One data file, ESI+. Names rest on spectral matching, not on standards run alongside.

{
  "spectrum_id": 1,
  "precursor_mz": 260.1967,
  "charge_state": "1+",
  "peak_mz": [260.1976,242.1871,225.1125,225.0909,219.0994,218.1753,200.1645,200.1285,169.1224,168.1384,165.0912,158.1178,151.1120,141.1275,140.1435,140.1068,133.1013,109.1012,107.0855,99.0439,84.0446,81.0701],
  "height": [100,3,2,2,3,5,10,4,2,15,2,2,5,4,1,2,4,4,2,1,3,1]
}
Fragment formulas: 218.1753 C11H24NO3+, 200.1645 C11H22NO2+, 168.1384 C10H18NO+. Best formula C12H25N3O3 as [M+H]+; not identified further. Retention 296 s.

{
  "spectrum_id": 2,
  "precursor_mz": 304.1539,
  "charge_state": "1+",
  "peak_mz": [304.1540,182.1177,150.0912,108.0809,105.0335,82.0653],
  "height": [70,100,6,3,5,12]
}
Main product ions: 182.1177 C10H16NO2+, 150.0912 C9H12NO+, 82.0653 C5H8N+. Level 2: Cocaine | C17H21NO4 | [M+H]+ | c1ccccc1C(=O)OC1CC2CCC(C1C(=O)OC)N2C. Class: Benzene and substituted derivatives. Retention 301 s.

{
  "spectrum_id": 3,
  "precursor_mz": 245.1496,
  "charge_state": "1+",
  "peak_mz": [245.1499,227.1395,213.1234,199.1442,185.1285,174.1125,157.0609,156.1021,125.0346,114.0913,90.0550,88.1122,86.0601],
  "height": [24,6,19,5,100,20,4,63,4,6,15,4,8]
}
Fragments: 185.1285 C9H17N2O2+, 156.1021 C8H14NO2+. C11H21N2O4+; most likely C11H20N2O4 as [M+H]+. No structure assigned. Class: Carboxylic acids and derivatives. Retention 309 s.

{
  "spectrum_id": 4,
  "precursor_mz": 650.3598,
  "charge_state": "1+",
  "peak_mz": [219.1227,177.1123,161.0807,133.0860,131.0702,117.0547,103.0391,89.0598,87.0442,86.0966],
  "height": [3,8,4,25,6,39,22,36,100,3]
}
Main product ions: 133.0860 C6H13O3+, 117.0547 C5H9O3+, 89.0598 C4H9O2+, 87.0442 C4H7O2+. C27H56NO16+; most likely C27H52O16 as [M+NH4]+. No structure assigned. Class: Carboxylic acids and derivatives. Retention 323 s.
Chance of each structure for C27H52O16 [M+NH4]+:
  COC(=O)COCCOCCOCCOCCOCCOCCOCCOCCOCCOCCOCCOCC(=O)O, p=0.30
  other, p=0.70

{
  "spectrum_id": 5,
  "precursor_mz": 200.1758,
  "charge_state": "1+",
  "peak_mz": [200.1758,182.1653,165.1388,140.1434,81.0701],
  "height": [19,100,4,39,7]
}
Fragment formulas: 182.1653 C10H20N3+, 140.1434 C9H18N+, 81.0701 C6H9+. Ion formula C10H22N3O+; adduct and structure open. Retention 335 s.

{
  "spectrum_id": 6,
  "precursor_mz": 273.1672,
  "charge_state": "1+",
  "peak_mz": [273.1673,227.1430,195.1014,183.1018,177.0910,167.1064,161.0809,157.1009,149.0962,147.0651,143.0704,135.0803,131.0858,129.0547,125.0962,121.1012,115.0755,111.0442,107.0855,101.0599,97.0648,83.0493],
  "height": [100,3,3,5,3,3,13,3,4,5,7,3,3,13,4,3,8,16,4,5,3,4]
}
C12H26NaO5+; most likely C12H26O5 as [M+Na]+. No structure assigned. Class: Organooxygen compounds. Another ion of the same compound would help confirm this. Retention 339 s.

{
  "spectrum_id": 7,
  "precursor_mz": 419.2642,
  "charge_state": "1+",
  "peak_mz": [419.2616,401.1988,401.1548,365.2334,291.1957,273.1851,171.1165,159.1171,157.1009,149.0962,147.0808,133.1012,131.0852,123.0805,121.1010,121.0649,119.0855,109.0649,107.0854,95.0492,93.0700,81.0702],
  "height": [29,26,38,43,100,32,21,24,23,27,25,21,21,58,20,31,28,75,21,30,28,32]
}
Assigned ions: 291.1957 C18H27O3+, 123.0805 C8H11O+, 109.0649 C7H9O+. C21H39O8+; most likely C21H38O8 as [M+H]+. No structure assigned. Retention 343 s.

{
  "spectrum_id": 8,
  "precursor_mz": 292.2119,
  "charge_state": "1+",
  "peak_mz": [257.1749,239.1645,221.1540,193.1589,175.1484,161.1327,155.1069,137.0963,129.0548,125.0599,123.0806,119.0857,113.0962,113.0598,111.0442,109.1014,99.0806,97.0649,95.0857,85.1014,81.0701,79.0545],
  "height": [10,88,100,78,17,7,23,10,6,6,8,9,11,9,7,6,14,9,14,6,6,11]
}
Assigned ions: 239.1645 C14H23O3+, 221.1540 C14H21O2+, 193.1589 C13H21O+, 155.1069 C9H15O2+. C14H30NO5+; most likely C14H26O5 as [M+NH4]+. No structure assigned. Retention 360 s.

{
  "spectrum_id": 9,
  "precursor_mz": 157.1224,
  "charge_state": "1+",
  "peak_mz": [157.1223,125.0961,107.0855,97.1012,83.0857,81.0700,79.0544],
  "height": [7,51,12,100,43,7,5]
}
Fragments: 125.0961 C8H13O+, 97.1012 C7H13+. Ion formula C9H17O2+; adduct and structure open. Retention 371 s.

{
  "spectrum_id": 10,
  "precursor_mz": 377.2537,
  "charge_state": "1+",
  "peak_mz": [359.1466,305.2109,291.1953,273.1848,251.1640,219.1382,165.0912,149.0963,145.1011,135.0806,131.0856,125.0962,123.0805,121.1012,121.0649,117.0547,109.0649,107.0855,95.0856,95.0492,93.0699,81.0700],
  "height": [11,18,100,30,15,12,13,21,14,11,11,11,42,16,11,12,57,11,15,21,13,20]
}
Fragments: 291.1953 C18H27O3+, 123.0805 C8H11O+, 109.0649 C7H9O+. C19H37O7+; most likely C19H36O7 as [M+H]+. No structure assigned. Class: Fatty Acyls. Retention 373 s.

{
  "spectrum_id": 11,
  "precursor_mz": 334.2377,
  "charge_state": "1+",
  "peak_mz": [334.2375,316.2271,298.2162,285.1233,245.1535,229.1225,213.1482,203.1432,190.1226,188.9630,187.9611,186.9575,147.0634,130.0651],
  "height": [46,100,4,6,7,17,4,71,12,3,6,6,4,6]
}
Fragment formulas: 316.2271 C20H30NO2+, 245.1535 C16H21O2+, 203.1432 C14H19O+, 190.1226 C12H16NO+, 130.0651 C9H8N+. Ion formula C20H32NO3+; adduct and structure open. Retention 376 s.

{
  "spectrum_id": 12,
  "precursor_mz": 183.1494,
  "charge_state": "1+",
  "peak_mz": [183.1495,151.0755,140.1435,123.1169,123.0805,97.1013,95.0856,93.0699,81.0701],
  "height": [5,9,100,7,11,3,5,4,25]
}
Main product ions: 140.1435 C9H18N+, 81.0701 C6H9+. Ion formula C10H19N2O+; adduct and structure open. Retention 377 s.
Chance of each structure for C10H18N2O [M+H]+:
  2,6-dimethylhepta-1,5-dienylurea, CC(C)=CCCC(C)=CNC(N)=O, p=0.06
  CCCCCC=CC=CNC(N)=O (in silico), p=0.05
  N-cyanononanamide, CCCCCCCCC(=O)NC#N, p=0.04
  other, p=0.85

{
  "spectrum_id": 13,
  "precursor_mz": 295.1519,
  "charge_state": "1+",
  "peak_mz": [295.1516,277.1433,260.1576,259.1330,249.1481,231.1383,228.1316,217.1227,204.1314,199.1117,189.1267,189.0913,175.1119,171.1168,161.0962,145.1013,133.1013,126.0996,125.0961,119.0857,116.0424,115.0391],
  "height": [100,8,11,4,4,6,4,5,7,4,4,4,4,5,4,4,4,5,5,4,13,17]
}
Ion formula C14H24NaO5+; adduct and structure open. Another ion of the same compound would help confirm this. Retention 385 s.

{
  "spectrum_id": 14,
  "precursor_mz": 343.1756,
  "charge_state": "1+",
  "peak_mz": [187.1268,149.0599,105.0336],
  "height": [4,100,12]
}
Fragment formulas: 149.0599 C9H9O2+, 105.0336 C7H5O+. C17H27O7+; most likely C17H26O7 as [M+H]+. No structure assigned. Retention 389 s.
Chance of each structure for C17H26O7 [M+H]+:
  O=C(OCCOCCOCCOCCOCCO)c1ccccc1, p=0.50
  other, p=0.50

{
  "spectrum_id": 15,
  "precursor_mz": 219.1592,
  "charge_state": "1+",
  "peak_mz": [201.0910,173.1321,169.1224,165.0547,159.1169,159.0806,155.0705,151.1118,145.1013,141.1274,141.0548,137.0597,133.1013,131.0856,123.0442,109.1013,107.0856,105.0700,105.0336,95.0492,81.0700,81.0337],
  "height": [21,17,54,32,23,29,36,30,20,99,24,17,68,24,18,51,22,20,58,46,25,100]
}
Assigned ions: 169.1224 C10H17O2+, 141.1274 C9H17O+, 133.1013 C10H13+, 81.0337 C5H5O+. C11H23O4+; most likely C11H22O4 as [M+H]+. No structure assigned. Retention 404 s.

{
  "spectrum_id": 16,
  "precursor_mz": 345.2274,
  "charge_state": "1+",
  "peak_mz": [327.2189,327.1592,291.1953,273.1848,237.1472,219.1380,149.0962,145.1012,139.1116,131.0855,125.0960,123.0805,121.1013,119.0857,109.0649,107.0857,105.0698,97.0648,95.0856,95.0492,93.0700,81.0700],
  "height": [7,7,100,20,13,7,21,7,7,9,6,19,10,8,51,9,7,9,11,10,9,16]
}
Peaks explained: 291.1953 C18H27O3+, 273.1848 C18H25O2+, 149.0962 C10H13O+, 123.0805 C8H11O+, 109.0649 C7H9O+, 81.0700 C6H9+. C18H33O6+; most likely C18H32O6 as [M+H]+. No structure assigned. Retention 406 s.
Chance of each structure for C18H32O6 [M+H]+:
  delta14-9-PhytoF, CCC(O)C=CC(O)C1CC(O)C(CCCCCCCC(=O)O)O1, p=0.08
  FA 18:2+4O, CCC(O)C1CC(O)C(C=CC(O)CCCCCCCC(=O)O)O1, p=0.05
  delta14-10-PhytoF, CCC(O)C=CC1OC(C(O)CCCCCCCC(=O)O)CC1O, p=0.04
  other, p=0.83

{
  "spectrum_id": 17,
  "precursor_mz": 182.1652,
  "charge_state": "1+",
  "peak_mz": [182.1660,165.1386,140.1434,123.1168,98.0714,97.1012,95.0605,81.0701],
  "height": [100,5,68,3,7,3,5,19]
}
Main product ions: 165.1386 C10H17N2+, 140.1434 C9H18N+, 98.0714 C4H8N3+, 81.0701 C6H9+. Ion formula C10H20N3+; adduct and structure open. Retention 412 s.

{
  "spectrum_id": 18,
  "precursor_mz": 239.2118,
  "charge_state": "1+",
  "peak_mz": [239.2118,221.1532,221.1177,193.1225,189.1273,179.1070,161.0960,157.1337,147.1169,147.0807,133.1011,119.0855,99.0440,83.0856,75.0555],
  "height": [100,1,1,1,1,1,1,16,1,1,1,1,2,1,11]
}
Main product ions: 157.1337 C8H17N2O+, 119.0855 C9H11+, 83.0856 C6H11+, 75.0555 C2H7N2O+. C14H27N2O+; most likely C14H26N2O as [M+H]+. No structure assigned. Retention 414 s.

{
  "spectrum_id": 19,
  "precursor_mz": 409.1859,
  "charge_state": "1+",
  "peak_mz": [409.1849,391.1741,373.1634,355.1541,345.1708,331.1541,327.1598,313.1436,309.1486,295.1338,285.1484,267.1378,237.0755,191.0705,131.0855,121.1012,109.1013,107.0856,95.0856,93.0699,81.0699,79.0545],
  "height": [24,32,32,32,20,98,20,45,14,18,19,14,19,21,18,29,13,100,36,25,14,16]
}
C21H29O8+; most likely C21H28O8 as [M+H]+. No structure assigned. Retention 417 s.

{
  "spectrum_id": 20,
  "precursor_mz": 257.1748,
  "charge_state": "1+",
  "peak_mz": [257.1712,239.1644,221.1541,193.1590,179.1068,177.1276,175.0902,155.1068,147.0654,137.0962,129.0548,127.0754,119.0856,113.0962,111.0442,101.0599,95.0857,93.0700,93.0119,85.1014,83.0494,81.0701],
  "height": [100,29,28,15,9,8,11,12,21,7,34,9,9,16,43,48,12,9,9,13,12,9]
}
Unknown. Retention 420 s.

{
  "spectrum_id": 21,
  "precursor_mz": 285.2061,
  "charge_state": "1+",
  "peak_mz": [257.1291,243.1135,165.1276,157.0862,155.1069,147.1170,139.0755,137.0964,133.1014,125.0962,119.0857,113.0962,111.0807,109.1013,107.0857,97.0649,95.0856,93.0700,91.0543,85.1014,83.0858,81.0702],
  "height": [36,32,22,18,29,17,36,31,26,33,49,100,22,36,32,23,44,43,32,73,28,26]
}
Fragment formulas: 113.0962 C7H13O+, 85.1014 C6H13+. Ion formula C16H29O4+; adduct and structure open. Retention 420 s.

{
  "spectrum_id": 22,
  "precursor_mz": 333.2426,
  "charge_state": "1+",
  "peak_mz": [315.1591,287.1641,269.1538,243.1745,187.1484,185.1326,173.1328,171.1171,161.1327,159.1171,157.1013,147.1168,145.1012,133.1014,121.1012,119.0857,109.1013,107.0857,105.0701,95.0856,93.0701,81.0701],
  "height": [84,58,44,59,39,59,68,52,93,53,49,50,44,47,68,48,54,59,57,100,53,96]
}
Unknown. Retention 423 s.

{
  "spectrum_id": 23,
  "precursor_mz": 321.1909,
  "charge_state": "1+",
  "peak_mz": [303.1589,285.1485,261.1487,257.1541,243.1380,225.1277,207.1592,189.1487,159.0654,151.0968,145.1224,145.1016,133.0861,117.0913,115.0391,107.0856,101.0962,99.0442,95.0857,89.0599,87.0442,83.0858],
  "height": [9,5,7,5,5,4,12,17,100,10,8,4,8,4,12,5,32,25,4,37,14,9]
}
Main product ions: 159.0654 C7H11O4+, 101.0962 C6H13O+, 89.0599 C4H9O2+. C15H29O7+; most likely C15H28O7 as [M+H]+. No structure assigned. Retention 424 s.

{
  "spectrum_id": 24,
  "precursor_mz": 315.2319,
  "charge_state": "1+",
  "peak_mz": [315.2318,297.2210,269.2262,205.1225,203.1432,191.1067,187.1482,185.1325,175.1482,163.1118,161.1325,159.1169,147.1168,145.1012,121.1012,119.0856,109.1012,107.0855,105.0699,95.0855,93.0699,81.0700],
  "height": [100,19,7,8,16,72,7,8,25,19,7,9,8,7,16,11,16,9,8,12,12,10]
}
Peaks explained: 297.2210 C21H29O+, 191.1067 C12H15O2+, 175.1482 C13H19+. Ion formula C21H31O2+; adduct and structure open. Retention 432 s.

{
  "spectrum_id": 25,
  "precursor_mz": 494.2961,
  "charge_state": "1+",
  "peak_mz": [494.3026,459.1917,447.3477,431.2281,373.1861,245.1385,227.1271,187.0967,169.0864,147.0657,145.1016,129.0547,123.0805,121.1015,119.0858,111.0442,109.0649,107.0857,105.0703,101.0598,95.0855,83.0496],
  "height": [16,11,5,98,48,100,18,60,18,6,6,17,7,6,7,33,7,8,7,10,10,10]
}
C23H44NO10+; most likely C23H40O10 as [M+NH4]+. No structure assigned. Retention 439 s.

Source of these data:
Source given for the study: environmental samples
Mass spectrometer: Q Exactive
Sample: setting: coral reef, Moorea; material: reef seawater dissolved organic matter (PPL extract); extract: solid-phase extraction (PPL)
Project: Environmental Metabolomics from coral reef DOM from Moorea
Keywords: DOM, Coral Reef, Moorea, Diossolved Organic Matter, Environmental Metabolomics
